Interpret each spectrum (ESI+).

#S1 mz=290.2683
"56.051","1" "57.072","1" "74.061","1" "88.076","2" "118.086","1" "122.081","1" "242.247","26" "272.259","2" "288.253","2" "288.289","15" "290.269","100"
The ion is C16H36NO3+. (p = 0.94). Eluted at 49 s.
Possible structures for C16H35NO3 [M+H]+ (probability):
0.30 N,N-bis(2-hydroxyethyl)dodecan-1-amine oxide, CCCCCCCCCCCC[N+]([O-])(CCO)CCO
0.70 none of these
Annotated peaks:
290.269 C16H36NO3+ precursor
272.259 C16H34NO2+ (loss of H2O)
242.247 C15H32NO+ (loss of CH4O2)
122.081 C4H12NO3+
88.076 C4H10NO+

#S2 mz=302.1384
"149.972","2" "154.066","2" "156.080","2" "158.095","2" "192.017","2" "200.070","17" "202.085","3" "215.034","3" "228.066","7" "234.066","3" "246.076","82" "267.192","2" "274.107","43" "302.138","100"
Likely formula C17H19NO4 ([M+H]+, ion C17H20NO4+). (p = 0.72). Eluted at 55 s.
Annotated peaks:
302.138 C17H20NO4+ precursor
274.107 C15H16NO4+ (loss of C2H4)
246.076 C13H12NO4+ (loss of C4H8)
228.066 C13H10NO3+ (loss of C4H10O)
202.085 C12H12NO2+
200.070 C12H10NO2+

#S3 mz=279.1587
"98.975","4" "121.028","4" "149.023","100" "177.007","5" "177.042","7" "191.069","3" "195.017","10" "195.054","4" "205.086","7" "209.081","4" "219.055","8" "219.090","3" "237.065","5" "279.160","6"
Likely formula C16H22O4 ([M+H]+, ion C16H23O4+). Likely class: Benzene and substituted derivatives. (p = 0.94). Eluted at 71 s.
Possible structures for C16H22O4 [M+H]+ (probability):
0.13 Diisobutyl phthalate, CC(C)COC(=O)c1ccccc1C(=O)OCC(C)C
0.08 2-O-pentan-2-yl 1-O-propyl benzene-1,2-dicarboxylate, CCCOC(=O)c1ccccc1C(=O)OC(C)CCC
0.08 Dibutyl phthalate, CCCCOC(=O)c1ccccc1C(=O)OCCCC
0.05 Octyl hydrogen phthalate, CCCCCCCCOC(=O)c1ccccc1C(=O)O
0.66 none of these
Annotated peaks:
279.160 C16H23O4+ precursor
205.086 C12H13O3+ (loss of C4H10O)
149.023 C8H5O3+
121.028 C7H5O2+

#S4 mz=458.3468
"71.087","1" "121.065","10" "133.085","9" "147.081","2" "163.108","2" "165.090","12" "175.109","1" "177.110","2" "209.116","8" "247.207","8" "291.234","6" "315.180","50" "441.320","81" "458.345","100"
Likely formula C25H44O6 ([M+NH4]+, ion C25H48NO6+). Likely class: Benzene and substituted derivatives. (p = 0.99). Eluted at 96 s.
Possible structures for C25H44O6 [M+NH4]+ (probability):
0.50 CCCCCCC(C)(C)c1ccc(OCCOCCOCCOCCOCCO)cc1
0.06 CCCCCCCCCc1ccc(OCCOCCOCCOCCOCCO)cc1
0.04 CCC(C)CCC(CC)c1ccc(OCCOCCOCCOCCOCCO)cc1
0.04 CCCCCC(C)(CC)c1ccc(OCCOCCOCCOCCOCCO)cc1
0.36 none of these
Annotated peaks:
458.345 C25H48NO6+ precursor
441.320 C25H45O6+ (loss of NH3)
315.180 C16H27O6+
247.207 C17H27O+
209.116 C12H17O3+
165.090 C10H13O2+
121.065 C8H9O+

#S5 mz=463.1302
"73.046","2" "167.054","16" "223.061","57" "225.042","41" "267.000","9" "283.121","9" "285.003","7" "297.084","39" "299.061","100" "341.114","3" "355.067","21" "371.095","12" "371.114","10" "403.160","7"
The ion is C23H22F3N2O3S+. (p = 0.92). Eluted at 123 s.
Annotated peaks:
403.160 C22H22F3N2O2+ (loss of COS)
371.095 C21H16F3NS+•
355.067 C19H10F3N2O2+
299.061 C16H9F2N2O2+
167.054 C6H12FO2S+

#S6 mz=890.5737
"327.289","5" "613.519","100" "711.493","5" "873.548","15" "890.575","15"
Likely formula C46H81O13P ([M+NH4]+, ion C46H85NO13P+). (p = 0.99). Eluted at 326 s.
Annotated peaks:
890.575 C46H85NO13P+ precursor
873.548 C46H82O13P+ (loss of NH3)
613.519 C40H69O4+
327.289 C20H39O3+

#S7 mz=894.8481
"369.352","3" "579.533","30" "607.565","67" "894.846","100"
Likely formula C56H108O6 ([M+NH4]+, ion C56H112NO6+). Likely class: Glycerolipids. (p = 1.00). Eluted at 673 s.
Annotated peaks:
894.846 C56H112NO6+ precursor
607.565 C39H75O4+
579.533 C37H71O4+

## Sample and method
Run details: run type: pooled QC
Study: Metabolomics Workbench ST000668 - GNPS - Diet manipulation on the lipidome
